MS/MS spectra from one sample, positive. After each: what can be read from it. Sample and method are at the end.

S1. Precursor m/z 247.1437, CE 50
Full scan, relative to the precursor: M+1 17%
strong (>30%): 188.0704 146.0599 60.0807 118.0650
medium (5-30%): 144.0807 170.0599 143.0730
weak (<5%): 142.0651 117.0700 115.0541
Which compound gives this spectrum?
C14H18N2O2, seen as [M+H]+. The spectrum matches Hypaphorine, C[N+](C)(C)C(Cc1c[nH]c2ccccc12)C(=O)[O-] (MSI level 2). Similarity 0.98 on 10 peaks. tR 185 s.
Peaks:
- 60.0807 C3H10N+ protonated trimethylamine
- 115.0541 C9H7+ loss of C5H12N2O2
- 117.0700 C9H9+ loss of C5H10N2O2
- 118.0650 C8H8N+ (piece *c1c[nH]c2ccccc12)
- 142.0651 C10H8N+ loss of C4H11NO2
- 144.0807 C10H10N+ loss of C4H9NO2
- 146.0599 C9H8NO+ loss of C5H11NO
- 170.0599 C11H8NO+ loss of C3H11NO
- 188.0704 C11H10NO2+ loss of C3H9N

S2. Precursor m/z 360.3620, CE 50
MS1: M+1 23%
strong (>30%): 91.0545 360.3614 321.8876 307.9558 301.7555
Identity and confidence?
The ion is C25H46N+. tR 197 s.
Peaks:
- 91.0545 C7H7+
- 360.3614 C25H46N+ (precursor)

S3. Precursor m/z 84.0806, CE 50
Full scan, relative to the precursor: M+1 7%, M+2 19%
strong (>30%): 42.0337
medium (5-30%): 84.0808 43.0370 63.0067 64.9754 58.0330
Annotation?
The ion is C5H10N+. Possibly formed in the source. tR 209 s.
Peaks:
- 42.0337 C2H4N+ loss of C3H6
- 84.0808 C5H10N+ (precursor)

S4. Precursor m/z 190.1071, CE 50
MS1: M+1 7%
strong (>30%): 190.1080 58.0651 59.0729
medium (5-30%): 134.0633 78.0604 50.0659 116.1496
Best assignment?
The ion is C8H16NO4+. tR 211 s.
Peaks:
- 58.0651 C3H8N+ loss of C5H8O4
- 190.1080 C8H16NO4+ (precursor)

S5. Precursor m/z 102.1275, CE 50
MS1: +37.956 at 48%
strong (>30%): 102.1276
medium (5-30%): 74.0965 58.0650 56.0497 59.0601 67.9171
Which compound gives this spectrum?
Likely formula C6H15N ([M+H]+, ion C6H16N+). tR 213 s.
Peaks:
- 58.0650 C3H8N+ loss of C3H8
- 74.0965 C4H12N+ loss of C2H4
- 102.1276 C6H16N+ (precursor)
Ranked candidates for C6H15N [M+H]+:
- Triethylamine, CCN(CC)CC 41%
- hexylamine, CCCCCCN 17%
- methanidyl(pentan-2-yl)azanium, [CH2-][NH2+]C(C)CCC 6%
- something else 36%

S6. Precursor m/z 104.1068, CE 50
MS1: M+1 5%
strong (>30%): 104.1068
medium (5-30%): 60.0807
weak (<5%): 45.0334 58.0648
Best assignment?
Best structure, with high confidence: Choline, C[N+](C)(C)CCO (C5H14NO, [M]+). tR 220 s.
Peaks:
- 45.0334 C2H5O+ loss of C3H9N
- 58.0648 C3H8N+ dimethyliminium
- 60.0807 C3H10N+ protonated trimethylamine
- 104.1068 C5H14NO+ (precursor)
Ranked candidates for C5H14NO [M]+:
- Choline, C[N+](C)(C)CCO 94%
- something else 6%

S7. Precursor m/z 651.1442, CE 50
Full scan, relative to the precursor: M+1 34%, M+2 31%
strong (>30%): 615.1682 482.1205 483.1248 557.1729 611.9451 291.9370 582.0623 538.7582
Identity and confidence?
Unknown. tR 221 s.

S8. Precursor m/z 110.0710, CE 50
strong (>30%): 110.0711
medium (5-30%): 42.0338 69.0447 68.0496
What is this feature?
The ion is C5H8N3+. tR 250 s.
Peaks:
- 42.0338 C2H4N+ loss of C3H4N2
- 68.0496 C4H6N+ loss of CH2N2
- 69.0447 C3H5N2+ loss of C2H3N
- 110.0711 C5H8N3+ (precursor)

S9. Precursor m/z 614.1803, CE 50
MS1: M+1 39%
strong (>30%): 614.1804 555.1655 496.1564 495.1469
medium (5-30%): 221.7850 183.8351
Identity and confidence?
Unknown. tR 250 s.

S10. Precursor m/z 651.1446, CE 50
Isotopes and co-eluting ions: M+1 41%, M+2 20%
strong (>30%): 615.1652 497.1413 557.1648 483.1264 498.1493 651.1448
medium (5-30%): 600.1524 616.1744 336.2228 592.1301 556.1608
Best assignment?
No annotation. tR 250 s.

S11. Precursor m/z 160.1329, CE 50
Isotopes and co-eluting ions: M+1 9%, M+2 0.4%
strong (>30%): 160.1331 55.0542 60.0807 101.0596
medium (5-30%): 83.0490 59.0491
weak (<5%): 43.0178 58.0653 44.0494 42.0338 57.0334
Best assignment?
The ion is C8H18NO2+. tR 257 s.
Peaks:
- 43.0178 C2H3O+ loss of C6H15NO
- 55.0542 C4H7+ loss of C4H11NO2
- 59.0491 C3H7O+ loss of C5H11NO
- 60.0807 C3H10N+ loss of C5H8O2
- 83.0490 C5H7O+ loss of C3H11NO
- 101.0596 C5H9O2+ loss of C3H9N
- 160.1331 C8H18NO2+ (precursor)

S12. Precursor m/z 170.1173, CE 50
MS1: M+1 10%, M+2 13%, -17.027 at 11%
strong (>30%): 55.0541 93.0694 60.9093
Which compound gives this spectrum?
The ion is C9H16NO2+. tR 259 s.
Peaks:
- 55.0541 C4H7+ loss of C5H9NO2
- 93.0694 C7H9+ loss of C2H7NO2

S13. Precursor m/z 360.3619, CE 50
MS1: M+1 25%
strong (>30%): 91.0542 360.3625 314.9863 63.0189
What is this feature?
The ion is C25H46N+. tR 269 s.
Peaks:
- 91.0542 C7H7+
- 360.3625 C25H46N+ (precursor)

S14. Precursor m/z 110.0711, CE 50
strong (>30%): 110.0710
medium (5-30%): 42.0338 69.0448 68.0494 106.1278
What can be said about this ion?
The ion is C5H8N3+. tR 274 s.
Peaks:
- 42.0338 C2H4N+ loss of C3H4N2
- 68.0494 C4H6N+ loss of CH2N2
- 69.0448 C3H5N2+ loss of C2H3N
- 110.0710 C5H8N3+ (precursor)

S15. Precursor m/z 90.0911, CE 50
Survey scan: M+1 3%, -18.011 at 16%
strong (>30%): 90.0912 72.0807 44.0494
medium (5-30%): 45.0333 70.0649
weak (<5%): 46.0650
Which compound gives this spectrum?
Likely formula C4H11NO ([M+H]+, ion C4H12NO+). tR 278 s.
Peaks:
- 44.0494 C2H6N+ loss of C2H6O
- 45.0333 C2H5O+ loss of C2H7N
- 46.0650 C2H8N+ loss of C2H4O
- 72.0807 C4H10N+ loss of H2O
- 90.0912 C4H12NO+ (precursor)
Ranked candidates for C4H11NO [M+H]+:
- Dimethylethanolamine, CN(C)CCO 40%
- 4-Amino-1-butanol, NCCCCO 9%
- 3-aminobutan-2-ol, CC(N)C(C)O 4%
- something else 47%

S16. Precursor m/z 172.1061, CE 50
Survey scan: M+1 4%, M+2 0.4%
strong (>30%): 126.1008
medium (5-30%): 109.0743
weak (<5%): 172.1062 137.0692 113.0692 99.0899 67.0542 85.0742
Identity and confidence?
Unknown. tR 282 s.

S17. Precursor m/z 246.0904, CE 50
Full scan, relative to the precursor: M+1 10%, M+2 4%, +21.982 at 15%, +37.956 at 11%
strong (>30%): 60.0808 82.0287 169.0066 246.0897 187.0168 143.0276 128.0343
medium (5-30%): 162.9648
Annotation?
The ion is C9H16N3O3S+. Class: Carboxylic acids and derivatives. tR 284 s.
Peaks:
- 60.0808 C3H10N+ loss of C6H6N2O3S
- 82.0287 C4H4NO+ loss of C5H12N2O2S
- 128.0343 C5H6NO3+ loss of C4H10N2S
- 143.0276 C5H7N2OS+ loss of C4H9NO2
- 169.0066 C6H5N2O2S+ loss of C3H11NO
- 187.0168 C6H7N2O3S+ loss of C3H9N
- 246.0897 C9H16N3O3S+ (precursor)
Ranked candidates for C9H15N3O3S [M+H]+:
- C[N+](C)(C)C(CC1NC(=S)NC1=O)C(=O)[O-] (in silico) 8%
- C[N+](C)(C)C(C(=O)[O-])C(O)c1c[nH]c(=S)[nH]1 6%
- something else 86%

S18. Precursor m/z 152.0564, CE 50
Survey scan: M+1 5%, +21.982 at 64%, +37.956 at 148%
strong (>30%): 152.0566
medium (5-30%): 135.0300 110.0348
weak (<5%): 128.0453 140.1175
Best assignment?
The ion is C5H6N5O+. Class: Imidazopyrimidines. tR 294 s.
Peaks:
- 110.0348 C4H4N3O+ loss of CH2N2
- 135.0300 C5H3N4O+ loss of NH3
- 152.0566 C5H6N5O+ (precursor)

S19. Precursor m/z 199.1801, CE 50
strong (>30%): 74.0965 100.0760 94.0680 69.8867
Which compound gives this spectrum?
Likely formula C11H22N2O ([M+H]+, ion C11H23N2O+). tR 294 s.
Peaks:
- 74.0965 C4H12N+ loss of C7H11NO
- 100.0760 C5H10NO+ loss of C6H13N
Ranked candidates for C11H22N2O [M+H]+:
- 3-cyclohexyl-1,1-diethylurea, CCN(CC)C(=O)NC1CCCCC1 37%
- something else 63%

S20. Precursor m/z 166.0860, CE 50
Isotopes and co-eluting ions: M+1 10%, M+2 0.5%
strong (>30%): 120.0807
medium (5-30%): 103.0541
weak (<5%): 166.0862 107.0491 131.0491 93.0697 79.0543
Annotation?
[M+H]+ of Phenylalanine (C9H11NO2); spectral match. NC(Cc1ccccc1)C(=O)O. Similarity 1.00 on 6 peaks. tR 295 s.
Peaks:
- 79.0543 C6H7+ loss of C3H5NO2
- 93.0697 C7H9+ loss of C2H3NO2
- 103.0541 C8H7+ loss of CH5NO2
- 107.0491 C7H7O+ loss of C2H5NO
- 120.0807 C8H10N+ loss of CH2O2
- 131.0491 C9H7O+ loss of H2O + NH3
- 166.0862 C9H12NO2+ (precursor)

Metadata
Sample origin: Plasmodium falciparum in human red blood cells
Acquired on: Thermo Orbitrap Exploris 240
Dose: 41 µM
Strain: PfD7-GFP
Health: infected
Material: red blood cells
Time: 8 h
Run details: chromatography: HILIC; Atlantis Premier BEH Z-HILIC (100 x 2.1mm, 1.7um)
Dataset: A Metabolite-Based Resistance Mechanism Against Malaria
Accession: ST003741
